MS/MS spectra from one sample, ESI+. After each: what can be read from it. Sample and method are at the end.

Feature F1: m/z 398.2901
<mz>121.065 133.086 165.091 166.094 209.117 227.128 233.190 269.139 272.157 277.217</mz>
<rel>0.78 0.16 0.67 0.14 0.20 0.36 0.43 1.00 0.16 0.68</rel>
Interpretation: Ion formula C22H40NO5+; adduct and structure open. Elutes at 6.8 min.
Peak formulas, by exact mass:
  m/z 277.217 C18H29O2+
  m/z 269.139 C14H21O5+
  m/z 233.190 C16H25O+
  m/z 227.128 C12H19O4+
  m/z 209.117 C12H17O3+
  m/z 165.091 C10H13O2+
  m/z 121.065 C8H9O+

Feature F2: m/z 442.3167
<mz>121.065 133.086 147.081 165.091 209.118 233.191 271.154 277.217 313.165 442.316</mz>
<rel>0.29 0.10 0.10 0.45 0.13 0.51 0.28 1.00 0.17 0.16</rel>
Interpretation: Ion C24H44NO6+, likely [M+NH4]+ of C24H40O6; structure open. Likely class: Benzene and substituted derivatives. Elutes at 6.7 min.
Peak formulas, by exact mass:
  m/z 442.316 precursor
  m/z 313.165 C16H25O6+
  m/z 277.217 C18H29O2+
  m/z 271.154 C14H23O5+
  m/z 233.191 C16H25O+
  m/z 209.118 C12H17O3+
  m/z 165.091 C10H13O2+
  m/z 147.081 C10H11O+
  m/z 121.065 C8H9O+

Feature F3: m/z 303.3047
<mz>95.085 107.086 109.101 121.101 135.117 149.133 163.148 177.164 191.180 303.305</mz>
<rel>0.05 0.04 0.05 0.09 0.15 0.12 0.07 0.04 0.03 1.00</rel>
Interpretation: Ion formula C22H39+; adduct and structure open. May be an in-source fragment. Elutes at 13.7 min.
Peak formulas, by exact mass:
  m/z 303.305 precursor
  m/z 191.180 C14H23+
  m/z 177.164 C13H21+
  m/z 163.148 C12H19+
  m/z 149.133 C11H17+
  m/z 135.117 C10H15+
  m/z 121.101 C9H13+
  m/z 109.101 C8H13+
  m/z 107.086 C8H11+
  m/z 95.085 C7H11+

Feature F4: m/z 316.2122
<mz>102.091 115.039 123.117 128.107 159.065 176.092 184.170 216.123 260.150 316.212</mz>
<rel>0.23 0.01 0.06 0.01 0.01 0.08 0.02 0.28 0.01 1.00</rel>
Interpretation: Ion formula C16H30NO5+; adduct and structure open. Likely class: Fatty Acyls. Elutes at 3.1 min.
Peak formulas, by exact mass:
  m/z 316.212 precursor
  m/z 260.150 C12H22NO5+ (C4H8 lost)
  m/z 216.123 C10H18NO4+
  m/z 184.170 C11H22NO+
  m/z 176.092 C7H14NO4+
  m/z 159.065 C7H11O4+
  m/z 128.107 C7H14NO+
  m/z 123.117 C9H15+
  m/z 102.091 C5H12NO+

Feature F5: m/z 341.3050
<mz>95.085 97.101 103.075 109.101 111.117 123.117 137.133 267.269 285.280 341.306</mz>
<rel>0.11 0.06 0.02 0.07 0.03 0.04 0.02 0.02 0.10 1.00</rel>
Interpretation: Ion formula C21H41O3+; adduct and structure open. Likely class: Glycerolipids. Elutes at 24.1 min.
Peak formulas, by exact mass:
  m/z 341.306 precursor
  m/z 285.280 C18H37O2+ (C3H4O lost)
  m/z 267.269 C18H35O+ (C3H6O2 lost)
  m/z 137.133 C10H17+
  m/z 123.117 C9H15+
  m/z 111.117 C8H15+
  m/z 109.101 C8H13+
  m/z 103.075 C5H11O2+
  m/z 97.101 C7H13+
  m/z 95.085 C7H11+

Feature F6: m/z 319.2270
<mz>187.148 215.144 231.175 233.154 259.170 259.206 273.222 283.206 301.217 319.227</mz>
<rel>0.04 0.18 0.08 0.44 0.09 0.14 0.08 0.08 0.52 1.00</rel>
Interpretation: Ion formula C20H31O3+; adduct and structure open. Elutes at 3.1 min.
Peak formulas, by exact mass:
  m/z 319.227 precursor
  m/z 301.217 C20H29O2+ (H2O lost)
  m/z 283.206 C20H27O+ (2 H2O lost)
  m/z 273.222 C19H29O+ (CH2O2 lost)
  m/z 259.206 C18H27O+ (C2H4O2 lost)
  m/z 259.170 C17H23O2+ (C3H8O lost)
  m/z 233.154 C15H21O2+ (C5H10O lost)
  m/z 231.175 C16H23O+ (C4H8O2 lost)
  m/z 215.144 C15H19O+
  m/z 187.148 C14H19+

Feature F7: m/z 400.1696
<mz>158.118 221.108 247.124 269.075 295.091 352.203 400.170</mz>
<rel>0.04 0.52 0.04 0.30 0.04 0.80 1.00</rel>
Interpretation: C21H25N3O3S, seen as [M+H]+. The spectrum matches Quetiapine Sulfoxide, [O-][S+]1c2ccccc2N=C(N2CCN(CCOCCO)CC2)c2ccccc21 (MSI level 2). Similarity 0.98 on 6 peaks. Elutes at 2.9 min.
Peak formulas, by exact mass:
  m/z 400.170 precursor
  m/z 352.203 C21H26N3O2+ (OS lost)
  m/z 295.091 C17H15N2OS+
  m/z 269.075 C15H13N2OS+
  m/z 247.124 C17H15N2+
  m/z 221.108 C15H13N2+
  m/z 158.118 C8H16NO2+

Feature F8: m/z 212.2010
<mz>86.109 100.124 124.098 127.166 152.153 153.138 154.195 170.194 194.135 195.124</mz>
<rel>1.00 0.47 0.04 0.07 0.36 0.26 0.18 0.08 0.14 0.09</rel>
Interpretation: Ion formula C13H26NO+; adduct and structure open. Elutes at 30.7 min.

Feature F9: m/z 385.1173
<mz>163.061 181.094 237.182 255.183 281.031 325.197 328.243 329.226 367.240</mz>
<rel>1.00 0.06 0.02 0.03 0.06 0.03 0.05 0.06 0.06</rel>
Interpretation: Not annotated. Elutes at 10.1 min.

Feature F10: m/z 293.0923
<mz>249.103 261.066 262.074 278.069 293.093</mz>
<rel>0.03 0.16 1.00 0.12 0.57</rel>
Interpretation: Ion C17H13N2O3+, likely [M+H]+ of C17H12N2O3; structure open. Elutes at 3.6 min.
Peak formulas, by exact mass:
  m/z 293.093 precursor
  m/z 278.069 C16H10N2O3+•
  m/z 262.074 C16H10N2O2+•
  m/z 261.066 C16H9N2O2+ (CH4O lost)
Chance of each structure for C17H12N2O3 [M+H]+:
  COn1c(O)c(C2=Nc3ccccc3C2=O)c2ccccc21 (in silico), p=14%
  COn1c(O)c(C2=c3ccccc3=NC2=O)c2ccccc21 (in silico), p=8%
  none of these, p=78%

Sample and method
Acquired on: LTQ Velos ETD
Run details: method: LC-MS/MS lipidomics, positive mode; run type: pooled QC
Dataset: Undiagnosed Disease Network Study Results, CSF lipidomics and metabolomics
